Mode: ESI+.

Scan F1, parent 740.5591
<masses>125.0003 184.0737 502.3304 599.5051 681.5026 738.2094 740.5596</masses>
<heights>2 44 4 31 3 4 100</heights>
<assignment>"C2H6O4P+" "C5H15NO4P+" "C26H49NO6P+" "C39H67O4+" "" "" "precursor"</assignment>
-> [M+H]+ of PC O-34:4, C42H78NO7P (rule-based lipid annotation). Retention time: 355 s.

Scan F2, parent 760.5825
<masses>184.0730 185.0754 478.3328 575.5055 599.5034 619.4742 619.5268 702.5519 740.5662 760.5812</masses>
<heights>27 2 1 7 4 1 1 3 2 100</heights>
<assignment>"C5H15NO4P+" "" "C24H49NO6P+" "C37H67O4+" "C39H67O4+" "C34H68O7P+" "" "" "" "precursor"</assignment>
-> PC 34:1, C42H82NO8P, [M+H]+; phosphatidylcholine by its class-specific fragments. Only the total of carbons and double bonds is known. Retention time: 355 s.

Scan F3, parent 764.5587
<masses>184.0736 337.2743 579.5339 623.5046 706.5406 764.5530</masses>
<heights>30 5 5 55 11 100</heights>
<assignment>"C5H15NO4P+" "C21H37O3+" "C37H71O4+" "" "" "precursor"</assignment>
-> ether phosphatidylcholine; PC O-36:6; C44H78NO7P; [M+H]+. Retention time: 356 s.

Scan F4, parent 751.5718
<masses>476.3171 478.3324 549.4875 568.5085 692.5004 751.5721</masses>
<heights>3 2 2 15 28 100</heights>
<assignment>"C24H47NO6P+" "C24H49NO6P+" "" "" "C38H72NNaO6P+ (C3H9N lost)" "precursor"</assignment>
-> [M+Na]+ of SM 36:2;O2, C41H81N2O6P. Retention time: 358 s.

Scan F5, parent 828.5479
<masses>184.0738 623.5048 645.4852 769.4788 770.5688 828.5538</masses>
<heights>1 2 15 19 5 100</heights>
<assignment>"" "" "" "C43H71NaO8P+ (C3H9N lost)" "" "precursor"</assignment>
-> Ion C46H80NNaO8P+, likely [M+Na]+ of C46H80NO8P; structure open. Class: Glycerophospholipids. Retention time: 358 s.

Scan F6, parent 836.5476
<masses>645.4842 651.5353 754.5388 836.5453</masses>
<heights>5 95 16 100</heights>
<assignment>"" "" "C42H77NO8P+ (C4H2O2 lost)" "precursor"</assignment>
-> phosphatidylserine; PS 40:6; C46H78NO10P; [M+H]+. Retention time: 359 s.

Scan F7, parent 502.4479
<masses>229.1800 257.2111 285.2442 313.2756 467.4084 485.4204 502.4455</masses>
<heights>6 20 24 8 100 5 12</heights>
<assignment>"C13H25O3+" "C15H29O3+" "C17H33O3+" "C19H37O3+" "C29H55O4+ (H2O + NH3 lost)" "C29H57O5+ (NH3 lost)" "precursor"</assignment>
-> Level 3: DG 12:0_14:0 | C29H56O5 | [M+NH4]+. Retention time: 362 s.

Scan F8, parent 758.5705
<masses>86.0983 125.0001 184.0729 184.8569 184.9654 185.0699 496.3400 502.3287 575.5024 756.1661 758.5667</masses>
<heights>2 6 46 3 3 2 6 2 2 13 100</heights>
<assignment>"" "C2H6O4P+" "C5H15NO4P+" "" "" "" "C24H51NO7P+" "C26H49NO6P+" "C37H67O4+" "" "precursor"</assignment>
-> Fragments are those of a phosphatidylcholine. Mass fits PC 34:2, C42H80NO8P, as [M+H]+. Retention time: 368 s.

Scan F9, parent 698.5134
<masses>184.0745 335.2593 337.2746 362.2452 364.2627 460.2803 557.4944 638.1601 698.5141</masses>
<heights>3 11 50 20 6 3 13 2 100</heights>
<assignment>"C5H15NO4P+" "C21H35O3+" "C21H37O3+" "C18H37NO4P+" "" "C23H43NO6P+" "C37H65O3+" "" "precursor"</assignment>
-> The ion is C39H73NO7P+. Class: Glycerophospholipids. Retention time: 370 s.

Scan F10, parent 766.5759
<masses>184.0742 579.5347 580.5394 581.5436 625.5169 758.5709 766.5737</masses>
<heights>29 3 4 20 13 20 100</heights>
<assignment>"C5H15NO4P+" "C37H71O4+" "" "" "" "" "precursor"</assignment>
-> [M+H]+ of PC O-36:5, C44H80NO7P (rule-based lipid annotation). Retention time: 370 s.

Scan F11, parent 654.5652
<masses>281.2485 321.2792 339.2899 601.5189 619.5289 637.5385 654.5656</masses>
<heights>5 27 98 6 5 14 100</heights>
<assignment>"C18H33O2+" "C21H37O2+" "C21H39O3+" "C39H69O4+ (2 H2O + NH3 lost)" "C39H71O5+ (H2O + NH3 lost)" "C39H73O6+ (NH3 lost)" "precursor"</assignment>
-> Ion C39H76NO6+, likely [M+NH4]+ of C39H72O6; structure open. Class: Fatty Acyls. Retention time: 372 s.
Ranked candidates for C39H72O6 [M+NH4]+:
  CCCCCCCCC1OC1CCCCCCCC(=O)OCC(C)OC(=O)CCCCCCCC1OC1CCCCCCCC (0.21)
  CCCCCCCCC1OC1CCCCCCCC(=O)OCCCOC(=O)CCCCCCCC1OC1CCCCCCCC (0.18)
  CCCCCCC(O)CC=CCCCCCCCC(=O)OCCCOC(=O)CCCCCCCC=CCC(O)CCCCCC (0.05)
  something else (0.56)

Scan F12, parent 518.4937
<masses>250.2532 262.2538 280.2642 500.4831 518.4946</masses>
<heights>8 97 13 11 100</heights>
<assignment>"C17H32N+" "C18H32N+" "C18H34NO+" "C34H62NO+ (H2O lost)" "precursor"</assignment>
-> The ion is C34H64NO2+. Retention time: 375 s.

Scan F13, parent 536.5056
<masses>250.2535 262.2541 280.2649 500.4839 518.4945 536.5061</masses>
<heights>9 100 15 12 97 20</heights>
<assignment>"C17H32N+" "C18H32N+" "C18H34NO+" "C34H62NO+ (2 H2O lost)" "C34H64NO2+ (H2O lost)" "precursor"</assignment>
-> Ion C34H66NO3+, likely [M+H]+ of C34H65NO3; structure open. Class: Sphingolipids. Retention time: 375 s.

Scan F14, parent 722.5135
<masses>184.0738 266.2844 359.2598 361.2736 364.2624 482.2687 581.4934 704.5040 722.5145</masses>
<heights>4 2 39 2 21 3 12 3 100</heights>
<assignment>"C5H15NO4P+" "C18H36N+" "C23H35O3+" "C23H37O3+" "" "C25H41NO6P+" "C39H65O3+" "C41H71NO6P+ (H2O lost)" "precursor"</assignment>
-> The ion is C41H73NO7P+. Class: Glycerophospholipids. Retention time: 375 s.

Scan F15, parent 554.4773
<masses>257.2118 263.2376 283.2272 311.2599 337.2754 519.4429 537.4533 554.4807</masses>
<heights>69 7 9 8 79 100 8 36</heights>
<assignment>"C15H29O3+" "C18H31O+" "C17H31O3+" "C19H35O3+" "C21H37O3+" "C33H59O4+ (H2O + NH3 lost)" "C33H61O5+ (NH3 lost)" "precursor"</assignment>
-> diacylglycerol; DG 12:0_18:2; C33H60O5; [M+NH4]+. Retention time: 377 s.

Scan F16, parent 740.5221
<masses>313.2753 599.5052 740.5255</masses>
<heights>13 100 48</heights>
<assignment>"C19H37O3+" "C39H67O4+" "precursor"</assignment>
-> PE 36:4, C41H74NO8P, [M+H]+; phosphatidylethanolamine by its class-specific fragments. Only the total of carbons and double bonds is known. Retention time: 378 s.

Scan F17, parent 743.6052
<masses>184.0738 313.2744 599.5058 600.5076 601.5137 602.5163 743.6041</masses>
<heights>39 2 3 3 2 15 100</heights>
<assignment>"C5H15NO4P+" "C19H37O3+" "" "" "" "" "precursor"</assignment>
-> SM 37:2;O2, C42H83N2O6P, [M+H]+; sphingomyelin by its class-specific fragments. Retention time: 378 s.

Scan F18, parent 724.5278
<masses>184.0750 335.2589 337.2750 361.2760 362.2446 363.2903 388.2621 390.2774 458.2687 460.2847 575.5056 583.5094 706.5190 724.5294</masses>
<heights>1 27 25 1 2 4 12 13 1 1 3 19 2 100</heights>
<assignment>"" "C21H35O3+" "C21H37O3+" "C23H37O3+" "C18H37NO4P+" "C23H39O3+" "" "" "C23H41NO6P+" "C23H43NO6P+" "C37H67O4+" "C39H67O3+" "C41H73NO6P+ (H2O lost)" "precursor"</assignment>
-> Ion C41H75NO7P+, likely [M+H]+ of C41H74NO7P; structure open. Retention time: 380 s.

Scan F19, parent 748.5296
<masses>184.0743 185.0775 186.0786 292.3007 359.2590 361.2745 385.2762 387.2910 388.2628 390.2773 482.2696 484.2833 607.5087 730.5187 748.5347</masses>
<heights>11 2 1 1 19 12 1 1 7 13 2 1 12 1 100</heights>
<assignment>"C5H15NO4P+" "" "" "C20H38N+" "C23H35O3+" "C23H37O3+" "C25H37O3+" "C25H39O3+" "" "" "C25H41NO6P+" "C25H43NO6P+" "" "C43H73NO6P+ (H2O lost)" "precursor"</assignment>
-> The ion is C43H75NO7P+. Class: Glycerophospholipids. Retention time: 380 s.

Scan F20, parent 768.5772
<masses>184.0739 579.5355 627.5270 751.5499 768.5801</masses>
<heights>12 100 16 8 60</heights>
<assignment>"" "C37H71O4+" "" "C40H80O10P+ (NH3 lost)" "precursor"</assignment>
-> [M+NH4]+ of PG 34:0, C40H79O10P (rule-based lipid annotation). Retention time: 381 s.

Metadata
Species: Homo sapiens
Study design: Lipidomics of subcutaneous white adipose tissue biopsies from patients carrying different hormone-sensitive lipase (HSL) variants. The design compares wild type, heterozygous and knockout HSL carriers.
This injection: method: QTOF positive mode; material: white subcutaneous adipose tissue
Data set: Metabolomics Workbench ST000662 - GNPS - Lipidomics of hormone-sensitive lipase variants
